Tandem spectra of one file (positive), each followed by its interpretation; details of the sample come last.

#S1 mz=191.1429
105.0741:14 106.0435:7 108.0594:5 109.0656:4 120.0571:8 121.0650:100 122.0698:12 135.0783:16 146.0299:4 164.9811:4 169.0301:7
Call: Ion formula C13H19O+; adduct and structure open. Another ion of the same compound would help confirm this. Retention time: 3.5 min.
Peak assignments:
  m/z 121.0650 C8H9O+

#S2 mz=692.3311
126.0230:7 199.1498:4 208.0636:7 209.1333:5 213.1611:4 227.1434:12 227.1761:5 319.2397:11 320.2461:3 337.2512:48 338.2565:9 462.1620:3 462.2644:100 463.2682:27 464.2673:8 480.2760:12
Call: Level 3: related to the [M+H]+ ion of Cholic acid glucuronide, CC(CCC(=O)O)C1CCC2C3C(O)CC4CC(OC5OC(C(=O)O)C(O)C(O)C5O)CCC4(C)C3CC(O)C12C, with +C2H5NO2S (+107.0041 Da). So [M+H]+ of C32H53NO13S. Probably taurine added as an amide; the site is not known. The formula is firmer than the structure. Retention time: 4.1 min.
Peak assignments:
  m/z 337.2512 C24H33O+
  m/z 319.2397 C24H31+
  m/z 227.1434 C16H19O+
  m/z 209.1333 C16H17+

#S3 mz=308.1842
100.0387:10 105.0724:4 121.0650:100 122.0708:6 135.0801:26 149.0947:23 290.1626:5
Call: Ion formula C17H26NO4+; adduct and structure open. Retention time: 4.6 min.
Peak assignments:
  m/z 149.0947 C10H13O+
  m/z 135.0801 C9H11O+
  m/z 121.0650 C8H9O+
  m/z 100.0387 C4H6NO2+

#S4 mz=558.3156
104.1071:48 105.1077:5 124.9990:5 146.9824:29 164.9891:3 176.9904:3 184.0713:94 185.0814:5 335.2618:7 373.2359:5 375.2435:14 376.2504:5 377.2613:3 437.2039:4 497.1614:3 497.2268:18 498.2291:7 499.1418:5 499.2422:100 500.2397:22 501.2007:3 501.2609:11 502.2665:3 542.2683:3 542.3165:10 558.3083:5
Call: Ion formula C26H50NNaO8P+; adduct and structure open. Class: Glycerophospholipids. Retention time: 5.0 min.
Peak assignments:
  m/z 501.2609 C23H43NaO8P+
  m/z 500.2397 C22H40NNaO8P+
  m/z 499.2422 C23H41NaO8P+
  m/z 185.0814 C9H13O4+
  m/z 104.1071 C5H14NO+

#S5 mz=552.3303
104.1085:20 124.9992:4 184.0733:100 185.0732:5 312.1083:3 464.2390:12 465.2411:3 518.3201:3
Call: C26H51NO9P+; most likely C26H50NO9P as [M+H]+. No structure assigned. Class: Glycerophospholipids. Retention time: 5.0 min.
Peak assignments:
  m/z 464.2390 C21H39NO8P+
  m/z 124.9992 C2H6O4P+

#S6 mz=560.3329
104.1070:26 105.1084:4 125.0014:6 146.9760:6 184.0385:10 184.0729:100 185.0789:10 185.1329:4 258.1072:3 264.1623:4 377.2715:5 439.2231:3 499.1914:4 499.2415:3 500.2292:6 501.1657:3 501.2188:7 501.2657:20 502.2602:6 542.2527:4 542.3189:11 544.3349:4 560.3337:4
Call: Ion formula C26H52NNaO8P+; adduct and structure open. Class: Glycerophospholipids. Another ion of the same compound would help confirm this. Retention time: 5.1 min.
Peak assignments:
  m/z 560.3337 C26H52NNaO8P+ precursor
  m/z 542.3189 C26H50NNaO7P+
  m/z 377.2715 C23H37O4+
  m/z 104.1070 C5H14NO+

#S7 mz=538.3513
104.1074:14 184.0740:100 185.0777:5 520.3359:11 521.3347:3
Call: C26H53NO8P+; most likely C26H52NO8P as [M+H]+. No structure assigned. Class: Glycerophospholipids. Retention time: 5.1 min.
Peak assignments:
  m/z 520.3359 C26H51NO7P+
  m/z 104.1074 C5H14NO+

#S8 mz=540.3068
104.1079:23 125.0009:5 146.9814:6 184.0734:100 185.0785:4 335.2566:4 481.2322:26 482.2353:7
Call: Ion formula C26H48NNaO7P+; adduct and structure open. Class: Glycerophospholipids. Retention time: 5.5 min.
Peak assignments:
  m/z 481.2322 C23H39NaO7P+
  m/z 104.1079 C5H14NO+

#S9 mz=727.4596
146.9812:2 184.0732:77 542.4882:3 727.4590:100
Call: Unknown. Retention time: 6.4 min.

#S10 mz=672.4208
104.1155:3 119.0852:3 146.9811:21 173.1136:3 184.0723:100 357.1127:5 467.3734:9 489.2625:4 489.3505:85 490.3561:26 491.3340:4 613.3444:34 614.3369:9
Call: Ion formula C33H64NNaO9P+; adduct and structure open. Class: Glycerophospholipids. Retention time: 6.7 min.
Peak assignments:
  m/z 613.3444 C30H55NaO9P+
  m/z 491.3340 C27H48NaO6+

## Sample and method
Source given for the study: animalia
Mass spectrometer: maXis
Preparation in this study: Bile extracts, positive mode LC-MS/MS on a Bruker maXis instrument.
Material: bile
Method: positive mode LC-MS/MS, maXis
Dataset: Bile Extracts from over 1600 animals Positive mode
